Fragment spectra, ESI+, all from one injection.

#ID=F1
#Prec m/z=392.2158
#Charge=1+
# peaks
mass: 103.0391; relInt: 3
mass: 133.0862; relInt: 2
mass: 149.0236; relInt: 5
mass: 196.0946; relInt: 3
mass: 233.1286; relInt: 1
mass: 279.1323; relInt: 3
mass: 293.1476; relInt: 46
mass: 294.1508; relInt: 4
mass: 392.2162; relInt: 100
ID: C18H31N3NaO5+; most likely C18H31N3O5 as [M+Na]+. No structure assigned. Observed at 3.4 min.
Peak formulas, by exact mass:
  103.0391: C4H7O3+
  149.0236: C8H5O3+
  196.0946: C8H15NNaO3+
  279.1323: C12H20N2NaO4+
  293.1476: C13H22N2NaO4+ (C5H9NO lost)
  392.2162: C18H31N3NaO5+ precursor

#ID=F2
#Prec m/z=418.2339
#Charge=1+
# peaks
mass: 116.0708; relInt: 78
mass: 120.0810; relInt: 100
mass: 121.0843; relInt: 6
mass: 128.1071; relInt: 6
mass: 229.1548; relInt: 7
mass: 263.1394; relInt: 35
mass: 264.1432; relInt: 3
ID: C22H32N3O5+; most likely C22H31N3O5 as [M+H]+. No structure assigned. Observed at 4.1 min.
Peak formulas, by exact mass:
  116.0708: C5H10NO2+
  120.0810: C8H10N+
  128.1071: C7H14NO+
  229.1548: C11H21N2O3+
  263.1394: C14H19N2O3+
Possible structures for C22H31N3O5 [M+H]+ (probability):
  CCC(C)C(NC(C)=O)C(=O)NC(Cc1ccccc1)C(=O)N1CCCC1C(=O)O (in silico) 0.11
  CC(=O)NC(CC(C)C)C(=O)NC(Cc1ccccc1)C(=O)N1CCCC1C(=O)O (in silico) 0.10
  something else 0.79

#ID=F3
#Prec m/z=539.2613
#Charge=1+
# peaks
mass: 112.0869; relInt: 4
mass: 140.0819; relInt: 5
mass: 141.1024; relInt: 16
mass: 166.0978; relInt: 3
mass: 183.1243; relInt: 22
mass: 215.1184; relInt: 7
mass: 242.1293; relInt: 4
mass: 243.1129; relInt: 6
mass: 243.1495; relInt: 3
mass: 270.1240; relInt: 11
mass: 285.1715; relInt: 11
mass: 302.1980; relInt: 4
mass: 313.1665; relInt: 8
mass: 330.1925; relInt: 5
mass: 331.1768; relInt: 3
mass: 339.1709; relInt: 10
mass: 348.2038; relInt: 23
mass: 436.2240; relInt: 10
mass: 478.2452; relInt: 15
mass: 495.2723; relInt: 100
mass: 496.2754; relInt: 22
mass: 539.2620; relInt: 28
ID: C27H35N6O6+; most likely C27H34N6O6 as [M+H]+. No structure assigned. Observed at 3.7 min.
Peak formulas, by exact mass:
  140.0819: C6H10N3O+
  141.1024: C7H13N2O+
  183.1243: C8H15N4O+
  215.1184: C13H15N2O+
  243.1129: C14H15N2O2+
  270.1240: C15H16N3O2+
  285.1715: C16H21N4O+
  313.1665: C17H21N4O2+
  339.1709: C20H23N2O3+
  348.2038: C17H26N5O3+
  436.2240: C25H30N3O4+
  478.2452: C26H32N5O4+ (CH3NO2 lost)
  495.2723: C26H35N6O4+ (CO2 lost)
  539.2620: C27H35N6O6+ precursor

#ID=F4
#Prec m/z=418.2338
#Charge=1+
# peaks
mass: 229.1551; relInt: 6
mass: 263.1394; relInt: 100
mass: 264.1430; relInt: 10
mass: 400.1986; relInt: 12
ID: C22H32N3O5+; most likely C22H31N3O5 as [M+H]+. No structure assigned. Class: Polypeptides. Observed at 4.2 min.
Peak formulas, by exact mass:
  229.1551: C11H21N2O3+
  263.1394: C14H19N2O3+
  400.1986: C22H28N2O5+•

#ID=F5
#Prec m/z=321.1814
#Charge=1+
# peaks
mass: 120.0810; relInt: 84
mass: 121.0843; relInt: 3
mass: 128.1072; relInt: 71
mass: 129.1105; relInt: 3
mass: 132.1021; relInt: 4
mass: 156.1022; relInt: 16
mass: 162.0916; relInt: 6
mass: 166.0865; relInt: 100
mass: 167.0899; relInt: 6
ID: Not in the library, but it fragments like Valylphenylalanine (CC(C)C(N)C(=O)NC(Cc1ccccc1)C(=O)O) offset by +56.0262 = +C3H4O. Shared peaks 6, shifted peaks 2. Formula C17H24N2O4, [M+H]+. The scaffold is a hypothesis. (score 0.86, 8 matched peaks). Observed at 4.0 min.
Peak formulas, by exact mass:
  120.0810: C8H10N+
  128.1072: C7H14NO+
  166.0865: C9H12NO2+

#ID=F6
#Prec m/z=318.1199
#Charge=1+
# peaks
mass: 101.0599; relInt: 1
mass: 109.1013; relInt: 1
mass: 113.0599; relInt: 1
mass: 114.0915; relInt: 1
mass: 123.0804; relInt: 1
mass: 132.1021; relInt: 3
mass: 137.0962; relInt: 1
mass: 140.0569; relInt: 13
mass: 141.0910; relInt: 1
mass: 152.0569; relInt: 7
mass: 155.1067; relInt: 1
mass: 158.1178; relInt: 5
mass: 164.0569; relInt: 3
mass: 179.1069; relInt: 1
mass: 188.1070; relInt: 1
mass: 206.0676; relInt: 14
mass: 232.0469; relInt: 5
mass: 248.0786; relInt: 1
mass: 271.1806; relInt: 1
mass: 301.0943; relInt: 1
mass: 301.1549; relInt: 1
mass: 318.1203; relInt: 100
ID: C14H16N5O4+; most likely C14H15N5O4 as [M+H]+. No structure assigned. Observed at 3.5 min.
Peak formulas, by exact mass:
  101.0599: C5H9O2+
  109.1013: C8H13+
  113.0599: C6H9O2+
  114.0915: C6H12NO+
  123.0804: C8H11O+
  137.0962: C9H13O+
  141.0910: C8H13O2+
  152.0569: C5H6N5O+
  164.0569: C6H6N5O+
  179.1069: C11H15O2+
  188.1070: C12H14NO+
  206.0676: C8H8N5O2+
  232.0469: C9H6N5O3+ (C5H10O lost)
  248.0786: C10H10N5O3+ (C4H6O lost)
  301.0943: C14H13N4O4+ (NH3 lost)
  318.1203: C14H16N5O4+ precursor

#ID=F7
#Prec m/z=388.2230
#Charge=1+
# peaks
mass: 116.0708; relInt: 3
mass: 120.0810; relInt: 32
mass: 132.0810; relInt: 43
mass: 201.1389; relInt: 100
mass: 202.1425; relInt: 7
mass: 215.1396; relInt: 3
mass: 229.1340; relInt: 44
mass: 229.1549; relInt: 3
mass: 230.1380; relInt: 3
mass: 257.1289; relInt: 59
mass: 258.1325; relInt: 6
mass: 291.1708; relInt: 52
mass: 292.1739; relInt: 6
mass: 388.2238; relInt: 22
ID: The ion is C21H30N3O4+. Class: Carboxylic acids and derivatives. Observed at 3.4 min.
Peak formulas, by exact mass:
  120.0810: C8H10N+
  132.0810: C9H10N+
  201.1389: C13H17N2+
  229.1340: C14H17N2O+
  257.1289: C15H17N2O2+
  291.1708: C16H23N2O3+ (C5H7NO lost)
  388.2238: C21H30N3O4+ precursor

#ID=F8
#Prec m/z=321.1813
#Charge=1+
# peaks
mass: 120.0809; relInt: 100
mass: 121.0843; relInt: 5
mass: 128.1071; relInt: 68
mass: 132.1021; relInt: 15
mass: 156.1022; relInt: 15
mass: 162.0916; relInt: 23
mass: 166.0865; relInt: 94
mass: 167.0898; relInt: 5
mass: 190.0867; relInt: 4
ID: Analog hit: Valylphenylalanine | CC(C)C(N)C(=O)NC(Cc1ccccc1)C(=O)O | [M+H]+ | delta +56.0262 | +C3H4O. 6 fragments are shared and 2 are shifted. So [M+H]+ of C17H24N2O4. The formula is firmer than the structure. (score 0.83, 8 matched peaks). Observed at 4.1 min.
Peak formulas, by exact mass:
  120.0809: C8H10N+
  128.1071: C7H14NO+
  166.0865: C9H12NO2+

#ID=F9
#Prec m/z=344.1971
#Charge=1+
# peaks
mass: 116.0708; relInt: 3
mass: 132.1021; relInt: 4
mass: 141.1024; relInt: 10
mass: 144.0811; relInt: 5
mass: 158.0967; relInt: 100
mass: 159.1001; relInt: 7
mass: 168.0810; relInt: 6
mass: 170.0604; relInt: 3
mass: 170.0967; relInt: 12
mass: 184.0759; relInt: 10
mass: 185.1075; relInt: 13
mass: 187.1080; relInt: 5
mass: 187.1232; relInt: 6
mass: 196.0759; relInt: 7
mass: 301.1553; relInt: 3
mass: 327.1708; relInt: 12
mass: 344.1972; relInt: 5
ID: C19H26N3O3+; most likely C19H25N3O3 as [M+H]+. No structure assigned. Class: Carboxylic acids and derivatives. Observed at 3.4 min.
Peak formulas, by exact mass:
  132.1021: C6H14NO2+
  141.1024: C7H13N2O+
  144.0811: C10H10N+
  158.0967: C11H12N+
  168.0810: C12H10N+
  170.0967: C12H12N+
  184.0759: C12H10NO+
  185.1075: C12H13N2+
  187.1080: C8H15N2O3+
  187.1232: C12H15N2+
  196.0759: C13H10NO+
  327.1708: C19H23N2O3+ (NH3 lost)
  344.1972: C19H26N3O3+ precursor
Possible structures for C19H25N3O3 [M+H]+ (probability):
  CCC(C)C(NC(=O)C1Cc2c([nH]c3ccccc23)C(C)N1)C(=O)O (in silico) 0.11
  CC(C)CC(NC(=O)C1Cc2c([nH]c3ccccc23)C(C)N1)C(=O)O (in silico) 0.03
  something else 0.86

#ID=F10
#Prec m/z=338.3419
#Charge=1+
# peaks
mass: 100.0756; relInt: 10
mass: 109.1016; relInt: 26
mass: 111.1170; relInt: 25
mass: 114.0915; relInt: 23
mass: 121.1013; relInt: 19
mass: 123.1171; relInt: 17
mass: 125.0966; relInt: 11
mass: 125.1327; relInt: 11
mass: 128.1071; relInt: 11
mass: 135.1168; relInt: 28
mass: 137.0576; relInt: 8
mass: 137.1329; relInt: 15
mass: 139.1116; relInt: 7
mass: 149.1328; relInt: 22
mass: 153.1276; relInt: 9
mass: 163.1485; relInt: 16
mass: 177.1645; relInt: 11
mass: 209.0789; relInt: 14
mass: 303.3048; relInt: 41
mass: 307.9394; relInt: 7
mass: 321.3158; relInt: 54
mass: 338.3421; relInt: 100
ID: Tentative: FA 22:1 amide (C22H43NO, [M+H]+). Double-bond position and branching are not determined. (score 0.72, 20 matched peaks). Observed at 9.0 min.
Peak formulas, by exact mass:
  100.0756: C5H10NO+
  109.1016: C8H13+
  111.1170: C8H15+
  114.0915: C6H12NO+
  121.1013: C9H13+
  123.1171: C9H15+
  125.0966: C8H13O+
  128.1071: C7H14NO+
  135.1168: C10H15+
  137.1329: C10H17+
  139.1116: C9H15O+
  149.1328: C11H17+
  153.1276: C10H17O+
  163.1485: C12H19+
  177.1645: C13H21+
  303.3048: C22H39+ (H2O + NH3 lost)
  321.3158: C22H41O+ (NH3 lost)
  338.3421: C22H44NO+ precursor

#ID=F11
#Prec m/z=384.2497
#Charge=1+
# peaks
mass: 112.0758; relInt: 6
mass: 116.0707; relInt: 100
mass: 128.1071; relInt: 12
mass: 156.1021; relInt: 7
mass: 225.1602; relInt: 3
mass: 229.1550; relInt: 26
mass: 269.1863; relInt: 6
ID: C19H34N3O5+; most likely C19H33N3O5 as [M+H]+. No structure assigned. Class: Carboxylic acids and derivatives. Observed at 3.6 min.
Peak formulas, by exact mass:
  112.0758: C6H10NO+
  116.0707: C5H10NO2+
  128.1071: C7H14NO+
  156.1021: C8H14NO2+
  229.1550: C11H21N2O3+
  269.1863: C14H25N2O3+

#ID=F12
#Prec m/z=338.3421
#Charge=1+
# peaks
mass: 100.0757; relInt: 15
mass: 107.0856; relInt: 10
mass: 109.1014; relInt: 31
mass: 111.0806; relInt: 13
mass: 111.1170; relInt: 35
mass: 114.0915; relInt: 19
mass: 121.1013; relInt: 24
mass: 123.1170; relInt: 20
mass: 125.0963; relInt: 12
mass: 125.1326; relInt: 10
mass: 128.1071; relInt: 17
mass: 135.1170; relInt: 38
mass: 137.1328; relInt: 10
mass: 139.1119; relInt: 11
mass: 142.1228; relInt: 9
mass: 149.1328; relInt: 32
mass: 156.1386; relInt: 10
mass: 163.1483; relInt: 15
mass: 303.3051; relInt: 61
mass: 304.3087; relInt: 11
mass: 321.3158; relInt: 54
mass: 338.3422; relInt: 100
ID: C22H43NO, seen as [M+H]+: FA 22:1 amide. Belongs to fatty acid amide. Observed at 8.9 min.
Peak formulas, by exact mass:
  109.1014: C8H13+
  111.1170: C8H15+
  114.0915: C6H12NO+
  121.1013: C9H13+
  123.1170: C9H15+
  125.1326: C9H17+
  128.1071: C7H14NO+
  135.1170: C10H15+
  137.1328: C10H17+
  139.1119: C9H15O+
  142.1228: C8H16NO+
  149.1328: C11H17+
  156.1386: C9H18NO+
  163.1483: C12H19+
  303.3051: C22H39+ (H2O + NH3 lost)
  321.3158: C22H41O+ (NH3 lost)
  338.3422: C22H44NO+ precursor

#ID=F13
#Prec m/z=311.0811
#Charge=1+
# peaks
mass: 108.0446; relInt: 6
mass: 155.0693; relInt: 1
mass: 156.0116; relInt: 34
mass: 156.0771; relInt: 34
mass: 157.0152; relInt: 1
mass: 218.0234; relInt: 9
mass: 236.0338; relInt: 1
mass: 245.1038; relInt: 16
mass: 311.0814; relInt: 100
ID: C12H14N4O4S, seen as [M+H]+. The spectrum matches Sulfadimethoxine, COc1cc(NS(=O)(=O)c2ccc(N)cc2)nc(OC)n1 (MSI level 2). A positional isomer or stereoisomer could give the same spectrum. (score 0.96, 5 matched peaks). Observed at 3.9 min.
Peak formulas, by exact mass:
  108.0446: C6H6NO+
  156.0116: C6H6NO2S+ from *S(=O)(=O)c1ccc(N)cc1
  156.0771: C6H10N3O2+ from *Nc1cc(OC)nc(OC)n1
  218.0234: C6H8N3O4S+ from *S(=O)(=O)Nc1cc(OC)nc(OC)n1
  245.1038: C12H13N4O2+ (H2O2S lost)
  311.0814: C12H15N4O4S+ precursor

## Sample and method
Organism or sample type: Bacillus sp. OK061
Mass spectrometer: Q Exactive
Extract: methanol-water (1:1)
Medium: R2A
Strain: Bacillus sp. OK061
Material: culture supernatant
Method: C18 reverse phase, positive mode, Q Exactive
Study: Populus trees 153 microbial isolates
